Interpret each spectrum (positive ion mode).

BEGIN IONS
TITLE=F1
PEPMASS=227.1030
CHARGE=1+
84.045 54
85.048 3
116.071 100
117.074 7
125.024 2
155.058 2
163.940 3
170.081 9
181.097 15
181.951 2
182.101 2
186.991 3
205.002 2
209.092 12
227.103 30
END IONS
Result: Level 3: C10H14N2O4 | [M+H]+ | PyroGlu-Pro or isomer | C1CCN(C(=O)C2CCC(=O)N2)C1C(=O)O. Compound class: Carboxylic acids and derivatives. Elutes at 0.6 min.
Peaks:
- 84.045 = C4H6NO+
- 116.071 = C5H10NO2+
- 181.097 = C9H13N2O2+ (loss of CH2O2)
- 209.092 = C10H13N2O3+ (loss of H2O)
- 227.103 = C10H15N2O4+ (precursor)

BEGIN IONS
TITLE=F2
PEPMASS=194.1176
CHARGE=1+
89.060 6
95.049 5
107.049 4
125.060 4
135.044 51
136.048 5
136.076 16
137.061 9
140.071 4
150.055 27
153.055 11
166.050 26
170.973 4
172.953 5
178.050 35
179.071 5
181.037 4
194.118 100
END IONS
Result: Composition C11H16NO2+; not identified further. Elutes at 0.6 min.
Peaks:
- 95.049 = C6H7O+ (loss of C5H9NO)
- 107.049 = C7H7O+ (loss of C4H9NO)
- 125.060 = C7H9O2+ (loss of C4H7N)
- 135.044 = C8H7O2+ (loss of C3H9N)
- 136.076 = C8H10NO+ (loss of C3H6O)
- 140.071 = C7H10NO2+ (loss of C4H6)
- 150.055 = C8H8NO2+ (loss of C3H8)
- 194.118 = C11H16NO2+ (precursor)

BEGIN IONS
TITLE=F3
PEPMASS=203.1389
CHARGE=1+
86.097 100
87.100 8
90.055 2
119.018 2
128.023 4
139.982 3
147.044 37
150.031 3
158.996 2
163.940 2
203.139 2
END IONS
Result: Likely formula C9H18N2O3 ([M+H]+, ion C9H19N2O3+). Elutes at 0.7 min.
Peaks:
- 86.097 = C5H12N+
- 203.139 = C9H19N2O3+ (precursor)
Candidates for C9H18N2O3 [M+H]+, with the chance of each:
- 25% Leu-ala, CC(C)CC(N)C(=O)NC(C)C(=O)O
- 17% Ala-Leu, CC(C)CC(NC(=O)C(C)N)C(=O)O
- 8% Ala-Ile, CCC(C)C(NC(=O)C(C)N)C(=O)O
- 50% not listed

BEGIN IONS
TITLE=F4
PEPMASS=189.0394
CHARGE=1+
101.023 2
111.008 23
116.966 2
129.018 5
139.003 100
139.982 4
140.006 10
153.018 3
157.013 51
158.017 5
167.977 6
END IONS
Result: Likely formula C7H8O6 ([M+H]+, ion C7H9O6+). Class: Carboxylic acids and derivatives. Elutes at 0.7 min.
Peaks:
- 111.008 = C5H3O3+ (loss of C2H6O3)
- 129.018 = C5H5O4+ (loss of C2H4O2)
- 157.013 = C6H5O5+ (loss of CH4O)
Candidates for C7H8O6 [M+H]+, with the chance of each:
- 21% 2-(methoxycarbonylmethyl)but-2-enedioic acid, COC(=O)CC(=CC(=O)O)C(=O)O
- 10% 3-(methoxycarbonyl)pent-2-enedioic acid, COC(=O)C(=CC(=O)O)CC(=O)O
- 69% not listed

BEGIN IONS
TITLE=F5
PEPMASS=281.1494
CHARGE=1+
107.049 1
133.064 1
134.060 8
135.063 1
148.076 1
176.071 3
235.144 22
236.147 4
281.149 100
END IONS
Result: Best ion formula, uncertain: C14H21N2O4+. Elutes at 0.8 min.
Peaks:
- 107.049 = C7H7O+
- 133.064 = C9H9O+
- 134.060 = C8H8NO+
- 148.076 = C9H10NO+
- 176.071 = C10H10NO2+
- 235.144 = C13H19N2O2+ (loss of CH2O2)
- 281.149 = C14H21N2O4+ (precursor)
Candidates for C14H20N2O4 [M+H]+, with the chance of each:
- 17% CCC(C)C(N=Cc1c(CO)cnc(C)c1O)C(=O)O
- 3% Val-Tyr, CC(C)C(N)C(=O)NC(Cc1ccc(O)cc1)C(=O)O
- 80% not listed

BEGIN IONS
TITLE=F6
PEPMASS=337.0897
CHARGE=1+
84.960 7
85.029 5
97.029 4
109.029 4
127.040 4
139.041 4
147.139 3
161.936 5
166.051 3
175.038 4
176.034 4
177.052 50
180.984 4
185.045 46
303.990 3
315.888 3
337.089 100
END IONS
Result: Likely formula C14H18O8 ([M+Na]+, ion C14H18NaO8+). Elutes at 0.8 min.
Peaks:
- 85.029 = C4H5O2+
- 97.029 = C5H5O2+
- 109.029 = C6H5O2+
- 127.040 = C6H7O3+
- 177.052 = C8H10NaO3+
- 185.045 = C8H9O5+
- 337.089 = C14H18NaO8+ (precursor)

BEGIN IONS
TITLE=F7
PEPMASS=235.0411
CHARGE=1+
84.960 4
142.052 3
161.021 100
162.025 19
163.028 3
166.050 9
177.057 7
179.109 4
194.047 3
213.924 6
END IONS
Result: Unassigned. Elutes at 0.9 min.

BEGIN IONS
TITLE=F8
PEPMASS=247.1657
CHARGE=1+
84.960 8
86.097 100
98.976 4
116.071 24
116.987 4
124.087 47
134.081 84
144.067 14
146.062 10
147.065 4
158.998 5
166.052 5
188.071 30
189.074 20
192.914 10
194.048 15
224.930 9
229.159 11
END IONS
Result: Composition C11H23N2O4+; not identified further. This ion alone may not settle the call. Elutes at 1.0 min.
Peaks:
- 86.097 = C5H12N+
- 116.071 = C5H10NO2+
- 134.081 = C5H12NO3+

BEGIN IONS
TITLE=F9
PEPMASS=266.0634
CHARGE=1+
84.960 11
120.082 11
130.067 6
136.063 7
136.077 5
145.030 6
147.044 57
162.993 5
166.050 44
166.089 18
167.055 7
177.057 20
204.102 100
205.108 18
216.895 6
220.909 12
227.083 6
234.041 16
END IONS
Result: No annotation. Elutes at 1.0 min.

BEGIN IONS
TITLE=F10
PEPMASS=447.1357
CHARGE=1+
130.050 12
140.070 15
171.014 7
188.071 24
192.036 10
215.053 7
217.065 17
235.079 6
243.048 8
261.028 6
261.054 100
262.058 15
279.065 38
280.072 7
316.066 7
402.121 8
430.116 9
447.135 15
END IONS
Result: Unknown. Elutes at 1.0 min.

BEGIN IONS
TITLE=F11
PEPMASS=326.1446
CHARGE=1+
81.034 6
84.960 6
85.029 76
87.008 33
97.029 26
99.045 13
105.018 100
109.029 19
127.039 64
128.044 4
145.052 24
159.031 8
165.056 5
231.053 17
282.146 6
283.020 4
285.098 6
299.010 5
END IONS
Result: Composition C12H24NO9+; not identified further. Class: Organooxygen compounds. Elutes at 1.1 min.
Peaks:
- 81.034 = C5H5O+
- 85.029 = C4H5O2+
- 87.008 = C3H3O3+
- 97.029 = C5H5O2+
- 99.045 = C5H7O2+
- 105.018 = C3H5O4+
- 127.039 = C6H7O3+

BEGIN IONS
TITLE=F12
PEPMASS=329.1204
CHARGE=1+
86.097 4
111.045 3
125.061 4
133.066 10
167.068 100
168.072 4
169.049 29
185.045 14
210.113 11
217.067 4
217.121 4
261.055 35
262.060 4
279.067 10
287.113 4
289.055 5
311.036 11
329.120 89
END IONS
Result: Likely formula C13H22O8 ([M+Na]+, ion C13H22NaO8+). Elutes at 1.1 min.
Peaks:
- 167.068 = C7H12NaO3+
- 169.049 = C8H9O4+
- 185.045 = C8H9O5+
- 217.067 = C7H14NaO6+
- 217.121 = C12H18NaO2+
- 329.120 = C13H22NaO8+ (precursor)

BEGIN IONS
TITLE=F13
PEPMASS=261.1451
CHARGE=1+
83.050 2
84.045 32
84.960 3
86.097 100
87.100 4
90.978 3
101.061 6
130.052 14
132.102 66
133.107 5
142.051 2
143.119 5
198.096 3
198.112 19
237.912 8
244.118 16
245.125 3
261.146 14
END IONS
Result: C11H20N2O5, seen as [M+H]+. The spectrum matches gamma-Glutamylleucine, CC(C)CC(N=C(O)CCC(N)C(=O)O)C(=O)O (MSI level 2). Stereochemistry is not determined. (Organic acids and derivatives / Carboxylic acids and derivatives). Elutes at 1.1 min.
Peaks:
- 84.045 = C4H6NO+
- 86.097 = C5H12N+
- 132.102 = C6H14NO2+
- 198.112 = C10H16NO3+ (loss of CH5NO2)
- 244.118 = C11H18NO5+ (loss of NH3)
- 261.146 = C11H21N2O5+ (precursor)

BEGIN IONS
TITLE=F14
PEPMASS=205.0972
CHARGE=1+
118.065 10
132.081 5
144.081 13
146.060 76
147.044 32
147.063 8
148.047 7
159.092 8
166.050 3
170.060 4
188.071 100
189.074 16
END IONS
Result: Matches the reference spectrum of Tryptophan. Formula C11H12N2O2, ion [M+H]+, structure NC(Cc1c[nH]c2ccccc12)C(=O)O. Ambiguous: O=C(O)CNCc1c[nH]c2ccccc12 fits too. Elutes at 1.2 min.
Peaks:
- 118.065 = C8H8N+ (loss of C3H5NO2)
- 132.081 = C9H10N+ (loss of C2H3NO2)
- 144.081 = C10H10N+ (loss of CH3NO2)
- 146.060 = C9H8NO+ (loss of C2H5NO)
- 159.092 = C10H11N2+ (loss of CH2O2)
- 170.060 = C11H8NO+ (loss of H2O + NH3)
- 188.071 = C11H10NO2+ (loss of NH3)

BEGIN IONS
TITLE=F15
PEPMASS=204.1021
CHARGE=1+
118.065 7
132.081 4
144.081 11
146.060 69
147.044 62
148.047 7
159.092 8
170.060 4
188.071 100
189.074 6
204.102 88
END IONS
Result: Composition C12H14NO2+; not identified further. Elutes at 1.2 min.
Peaks:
- 118.065 = C8H8N+ (loss of C4H6O2)
- 144.081 = C10H10N+ (loss of C2H4O2)
- 146.060 = C9H8NO+ (loss of C3H6O)
- 147.044 = C9H7O2+ (loss of C3H7N)
- 170.060 = C11H8NO+ (loss of CH6O)
- 188.071 = C11H10NO2+ (loss of CH4)
- 204.102 = C12H14NO2+ (precursor)

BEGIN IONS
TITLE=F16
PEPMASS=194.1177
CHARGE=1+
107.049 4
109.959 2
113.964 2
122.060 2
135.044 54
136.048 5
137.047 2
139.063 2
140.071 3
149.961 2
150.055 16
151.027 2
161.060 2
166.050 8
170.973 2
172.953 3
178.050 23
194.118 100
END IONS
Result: Composition C11H16NO2+; not identified further. Elutes at 1.2 min.
Peaks:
- 107.049 = C7H7O+ (loss of C4H9NO)
- 135.044 = C8H7O2+ (loss of C3H9N)
- 140.071 = C7H10NO2+ (loss of C4H6)
- 150.055 = C8H8NO2+ (loss of C3H8)
- 194.118 = C11H16NO2+ (precursor)

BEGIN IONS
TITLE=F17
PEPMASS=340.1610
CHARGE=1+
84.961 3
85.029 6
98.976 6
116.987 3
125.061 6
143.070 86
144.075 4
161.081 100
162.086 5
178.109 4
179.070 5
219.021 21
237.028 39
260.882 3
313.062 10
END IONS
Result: Likely formula C13H22O9 ([M+NH4]+, ion C13H26NO9+). Elutes at 1.2 min.
Peaks:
- 85.029 = C4H5O2+
- 125.061 = C7H9O2+
- 143.070 = C7H11O3+
- 161.081 = C7H13O4+
- 179.070 = C10H11O3+

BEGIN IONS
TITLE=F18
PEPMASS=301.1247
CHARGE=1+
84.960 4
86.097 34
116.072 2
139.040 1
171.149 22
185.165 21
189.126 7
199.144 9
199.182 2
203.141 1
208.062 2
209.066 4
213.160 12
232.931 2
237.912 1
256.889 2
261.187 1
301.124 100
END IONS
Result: Unknown. Elutes at 1.4 min.

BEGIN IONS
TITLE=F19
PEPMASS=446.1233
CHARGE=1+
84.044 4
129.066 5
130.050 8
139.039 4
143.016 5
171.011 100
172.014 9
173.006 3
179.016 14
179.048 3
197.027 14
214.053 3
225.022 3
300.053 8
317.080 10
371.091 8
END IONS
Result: Likely formula C17H23N3O9S ([M+H]+, ion C17H24N3O9S+). Elutes at 1.5 min.
Peaks:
- 129.066 = C5H9N2O2+
- 130.050 = C5H8NO3+
- 143.016 = C6H7O2S+
- 171.011 = C7H7O3S+
- 179.016 = C9H7O2S+
- 197.027 = C9H9O3S+
- 300.053 = C12H14NO6S+
- 317.080 = C12H17N2O6S+
- 371.091 = C15H19N2O7S+ (loss of C2H5NO2)
Candidates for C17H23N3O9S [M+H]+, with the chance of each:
- 7% COc1cc(O)cc(SCC(NC(=O)CCC(N)C(=O)O)C(=O)NCC(=O)O)c1O
- 4% Cc1c(O)cc(O)c(O)c1SCC(NC(=O)CCC(N)C(=O)O)C(=O)NCC(=O)O (in silico)
- 4% Cc1cc(O)c(O)c(O)c1SCC(NC(=O)CCC(N)C(=O)O)C(=O)NCC(=O)O (in silico)
- 3% Cc1c(SCC(NC(=O)CCC(N)C(=O)O)C(=O)NCC(=O)O)cc(O)c(O)c1O (in silico)
- 82% not listed

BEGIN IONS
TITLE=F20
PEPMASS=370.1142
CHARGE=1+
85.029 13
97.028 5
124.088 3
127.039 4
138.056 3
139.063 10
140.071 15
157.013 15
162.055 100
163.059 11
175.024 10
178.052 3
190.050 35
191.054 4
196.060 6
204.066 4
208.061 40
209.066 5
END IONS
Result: Likely formula C16H19NO9 ([M+H]+, ion C16H20NO9+). Elutes at 1.5 min.
Peaks:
- 85.029 = C4H5O2+
- 97.028 = C5H5O2+
- 140.071 = C7H10NO2+
- 157.013 = C6H5O5+
- 162.055 = C9H8NO2+
- 175.024 = C6H7O6+
- 190.050 = C10H8NO3+
- 196.060 = C9H10NO4+
- 208.061 = C10H10NO4+
Candidates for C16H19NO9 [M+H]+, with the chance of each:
- 14% 7-hydroxy-2-oxindole-3-acetic acid beta-glucoside, O=C(O)CC1C(=O)Nc2c(OC3OC(CO)C(O)C(O)C3O)cccc21
- 86% not listed

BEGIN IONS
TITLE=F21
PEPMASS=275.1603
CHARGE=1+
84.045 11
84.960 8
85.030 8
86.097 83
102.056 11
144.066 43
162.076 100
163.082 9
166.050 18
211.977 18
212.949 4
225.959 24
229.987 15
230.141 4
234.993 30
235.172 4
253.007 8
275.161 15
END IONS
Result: Likely formula C12H22N2O5 ([M+H]+, ion C12H23N2O5+). Elutes at 1.5 min.
Peaks:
- 84.045 = C4H6NO+
- 86.097 = C5H12N+
- 144.066 = C6H10NO3+
- 162.076 = C6H12NO4+
- 275.161 = C12H23N2O5+ (precursor)
Candidates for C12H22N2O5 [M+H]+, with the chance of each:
- 9% COC(=O)C(CCC(=O)O)NC(=O)C(N)CC(C)C (in silico)
- 3% CCC(C)C(N)C(=O)NC(CCC(=O)O)C(=O)OC (in silico)
- 88% not listed

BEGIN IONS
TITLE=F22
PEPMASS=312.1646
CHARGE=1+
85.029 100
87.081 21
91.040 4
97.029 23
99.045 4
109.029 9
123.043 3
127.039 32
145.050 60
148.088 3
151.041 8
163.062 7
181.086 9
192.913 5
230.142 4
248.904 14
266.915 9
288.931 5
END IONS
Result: Likely formula C12H22O8 ([M+NH4]+, ion C12H26NO8+). Elutes at 1.5 min.
Peaks:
- 85.029 = C4H5O2+
- 87.081 = C5H11O+
- 91.040 = C3H7O3+
- 97.029 = C5H5O2+
- 99.045 = C5H7O2+
- 127.039 = C6H7O3+
- 145.050 = C6H9O4+
- 181.086 = C10H13O3+

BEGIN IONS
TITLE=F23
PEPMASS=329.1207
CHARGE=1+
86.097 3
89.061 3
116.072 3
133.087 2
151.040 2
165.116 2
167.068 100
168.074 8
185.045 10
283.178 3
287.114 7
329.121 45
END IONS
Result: Likely formula C13H22O8 ([M+Na]+, ion C13H22NaO8+). Elutes at 1.5 min.
Peaks:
- 167.068 = C7H12NaO3+
- 185.045 = C8H9O5+
- 329.121 = C13H22NaO8+ (precursor)

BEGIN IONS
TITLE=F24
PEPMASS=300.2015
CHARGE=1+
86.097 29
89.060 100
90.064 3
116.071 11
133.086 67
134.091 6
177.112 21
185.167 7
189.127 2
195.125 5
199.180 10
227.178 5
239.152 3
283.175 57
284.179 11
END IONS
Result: Composition C12H30NO7+; not identified further. Elutes at 1.5 min.
Peaks:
- 89.060 = C4H9O2+
- 133.086 = C6H13O3+
- 283.175 = C12H27O7+ (loss of NH3)

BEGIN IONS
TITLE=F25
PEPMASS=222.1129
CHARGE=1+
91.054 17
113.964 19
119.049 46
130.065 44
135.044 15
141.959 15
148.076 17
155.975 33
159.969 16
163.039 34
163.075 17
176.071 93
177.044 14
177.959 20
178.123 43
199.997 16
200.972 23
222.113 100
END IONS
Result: Composition C12H16NO3+; not identified further. Elutes at 1.6 min.
Peaks:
- 91.054 = C7H7+
- 119.049 = C8H7O+
- 130.065 = C9H8N+ (loss of C3H8O3)
- 135.044 = C8H7O2+ (loss of C4H9NO)
- 148.076 = C9H10NO+ (loss of C3H6O2)
- 163.039 = C9H7O3+ (loss of C3H9N)
- 163.075 = C10H11O2+ (loss of C2H5NO)
- 176.071 = C10H10NO2+ (loss of C2H6O)
- 178.123 = C11H16NO+ (loss of CO2)
- 222.113 = C12H16NO3+ (precursor)

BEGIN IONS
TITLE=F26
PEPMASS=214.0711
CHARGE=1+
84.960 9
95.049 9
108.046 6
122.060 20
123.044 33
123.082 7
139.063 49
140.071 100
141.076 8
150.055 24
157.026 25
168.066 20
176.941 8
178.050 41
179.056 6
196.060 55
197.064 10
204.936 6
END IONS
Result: Likely formula C9H11NO5 ([M+H]+, ion C9H12NO5+). Elutes at 1.6 min.
Peaks:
- 95.049 = C6H7O+
- 122.060 = C7H8NO+ (loss of C2H4O4)
- 123.044 = C7H7O2+ (loss of C2H5NO3)
- 139.063 = C7H9NO2+•
- 140.071 = C7H10NO2+ (loss of C2H2O3)
- 150.055 = C8H8NO2+ (loss of CH2O2 + H2O)
- 168.066 = C8H10NO3+ (loss of CH2O2)
- 178.050 = C9H8NO3+ (loss of 2 H2O)
- 196.060 = C9H10NO4+ (loss of H2O)

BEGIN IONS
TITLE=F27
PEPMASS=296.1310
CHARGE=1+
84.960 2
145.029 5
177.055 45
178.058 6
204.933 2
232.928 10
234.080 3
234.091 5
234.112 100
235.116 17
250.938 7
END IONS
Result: Likely formula C15H22NO3S ([M]+, ion C15H22NO3S+). Elutes at 1.6 min.
Peaks:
- 145.029 = C9H5O2+
- 177.055 = C10H9O3+
- 234.112 = C13H16NO3+ (loss of C2H6S)
Candidates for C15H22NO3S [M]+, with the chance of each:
- 23% COc1cc(C=CC(=O)NCCC[S+](C)C)ccc1O (in silico)
- 77% not listed

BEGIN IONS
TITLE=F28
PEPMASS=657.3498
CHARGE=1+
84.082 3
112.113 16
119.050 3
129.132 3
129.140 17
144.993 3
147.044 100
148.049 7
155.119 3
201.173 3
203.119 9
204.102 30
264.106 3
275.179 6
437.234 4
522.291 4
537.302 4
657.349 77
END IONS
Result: Unassigned. Elutes at 1.6 min.

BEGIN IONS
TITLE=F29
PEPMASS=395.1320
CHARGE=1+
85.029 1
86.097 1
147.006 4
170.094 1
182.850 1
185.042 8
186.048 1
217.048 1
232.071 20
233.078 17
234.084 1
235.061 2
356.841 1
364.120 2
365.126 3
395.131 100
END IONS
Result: Level 2: Syringin | C17H24O9 | [M+Na]+ | O(c1c(OC)cc(C=CCO)cc1OC)C1OC(CO)C(O)C(O)C1O A positional isomer or stereoisomer could give the same spectrum. Class: Organooxygen compounds. Elutes at 1.7 min.
Peaks:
- 185.042 = C6H10NaO5+
- 217.048 = C10H10NaO4+
- 232.071 = C11H13NaO4+•
- 233.078 = C11H14NaO4+
- 395.131 = C17H24NaO9+ (precursor)

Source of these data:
Organism: Zea mays with Bacillus subtilis
Mass spectrometer: Q-Exactive
Preparation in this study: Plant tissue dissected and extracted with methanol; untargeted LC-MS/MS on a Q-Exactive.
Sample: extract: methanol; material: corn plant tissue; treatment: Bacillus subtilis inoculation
Dataset: Corn-Bacillus Interaction V
Keywords: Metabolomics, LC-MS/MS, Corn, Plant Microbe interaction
